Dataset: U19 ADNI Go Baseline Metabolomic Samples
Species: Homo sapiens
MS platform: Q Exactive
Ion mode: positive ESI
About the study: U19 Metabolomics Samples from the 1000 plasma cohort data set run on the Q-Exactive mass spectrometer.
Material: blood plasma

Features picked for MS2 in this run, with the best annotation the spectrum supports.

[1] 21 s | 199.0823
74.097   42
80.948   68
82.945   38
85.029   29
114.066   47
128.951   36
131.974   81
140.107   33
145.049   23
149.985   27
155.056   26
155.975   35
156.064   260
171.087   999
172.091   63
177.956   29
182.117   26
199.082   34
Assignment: Likely formula C7H10N4O3 ([M+H]+, ion C7H11N4O3+). (p = 0.98).
Peak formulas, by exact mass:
  m/z 114.066 C4H8N3O+ loss of C3H3NO2
  m/z 156.064 C5H8N4O2+•
  m/z 171.087 C6H11N4O2+ loss of CO
  m/z 199.082 C7H11N4O3+ (precursor)
Possible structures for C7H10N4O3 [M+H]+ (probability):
  6-Amino-5-(N-methylformylamino)-1-methyluracil, CN(C=O)c1c(N)n(C)c(=O)[nH]c1=O (11%)
  other (89%)

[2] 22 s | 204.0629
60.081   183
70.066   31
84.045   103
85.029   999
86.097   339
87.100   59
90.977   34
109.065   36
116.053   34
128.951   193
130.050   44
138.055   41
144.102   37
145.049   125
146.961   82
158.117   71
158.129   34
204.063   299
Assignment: The ion is C9H11NNaO3+. This ion alone may not settle the call. (p = 0.92).
Peak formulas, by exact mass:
  m/z 84.045 C4H6NO+
  m/z 85.029 C4H5O2+
  m/z 130.050 C5H8NO3+ loss of C4H3Na
  m/z 138.055 C7H8NO2+ loss of C2H3NaO
  m/z 145.049 C7H8NNaO+•
  m/z 204.063 C9H11NNaO3+ (precursor)

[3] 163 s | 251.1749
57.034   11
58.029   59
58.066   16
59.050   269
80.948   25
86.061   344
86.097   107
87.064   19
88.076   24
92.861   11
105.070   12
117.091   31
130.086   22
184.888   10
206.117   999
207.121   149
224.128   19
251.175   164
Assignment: [M+H]+ of C14H22N2O2: rivastigmine, CCN(C)C(=O)Oc1cccc(C(C)N(C)C)c1. Class: Benzene and substituted derivatives. (p = 0.96).
Peak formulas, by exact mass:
  m/z 58.029 C2H4NO+
  m/z 59.050 C3H7O+
  m/z 86.061 C4H8NO+
  m/z 86.097 C5H12N+
  m/z 206.117 C12H16NO2+ loss of C2H7N
  m/z 251.175 C14H23N2O2+ (precursor)
Possible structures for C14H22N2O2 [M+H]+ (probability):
  rivastigmine, CCN(C)C(=O)Oc1cccc(C(C)N(C)C)c1 (96%)
  other (4%)

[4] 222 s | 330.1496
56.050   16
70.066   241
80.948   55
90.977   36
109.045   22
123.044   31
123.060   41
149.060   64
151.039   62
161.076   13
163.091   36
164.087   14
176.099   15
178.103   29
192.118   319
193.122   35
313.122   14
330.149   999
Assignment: [M+H]+ of C19H20FNO3: Paroxetine, Fc1ccc(C2CCNCC2COc2ccc3c(c2)OCO3)cc1. Class: Piperidines. (p = 0.97).
Peak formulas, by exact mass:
  m/z 56.050 C3H6N+
  m/z 70.066 C4H8N+
  m/z 109.045 C7H6F+ fluorobenzyl
  m/z 123.044 C7H7O2+
  m/z 123.060 C8H8F+
  m/z 149.060 C9H9O2+
  m/z 151.039 C8H7O3+
  m/z 161.076 C11H10F+
  m/z 163.091 C11H12F+
  m/z 164.087 C10H11FN+
  m/z 178.103 C11H13FN+
  m/z 192.118 C12H15FN+
  m/z 330.149 C19H21FNO3+ (precursor)
Possible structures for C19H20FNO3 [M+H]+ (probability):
  Paroxetine, Fc1ccc(C2CCNCC2COc2ccc3c(c2)OCO3)cc1 (97%)
  other (3%)

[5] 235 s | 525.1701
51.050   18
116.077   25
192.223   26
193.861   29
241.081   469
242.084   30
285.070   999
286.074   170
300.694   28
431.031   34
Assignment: Level 4: C23H27F2N4O6P | [M+H]+.
Peak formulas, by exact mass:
  m/z 241.081 C9H16F2O3P+

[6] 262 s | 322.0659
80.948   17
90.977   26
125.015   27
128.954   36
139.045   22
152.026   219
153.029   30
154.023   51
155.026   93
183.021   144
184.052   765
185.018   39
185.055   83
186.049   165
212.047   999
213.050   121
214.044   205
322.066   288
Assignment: Putatively Clopidogrel (C16H16ClNO2S, [M+H]+): COC(=O)C(c1ccccc1Cl)N1CCc2sccc2C1. Belongs to Carboxylic acids and derivatives.
Peak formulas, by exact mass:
  m/z 125.015 C7H6Cl+ chlorobenzyl
  m/z 152.026 C8H7ClN+
  m/z 155.026 C8H8ClO+
  m/z 183.021 C9H8ClO2+
  m/z 184.052 C9H11ClNO+
  m/z 186.049 C12H10S+•
  m/z 212.047 C10H11ClNO2+
  m/z 214.044 C13H10OS+•
  m/z 322.066 C16H17ClNO2S+ (precursor)
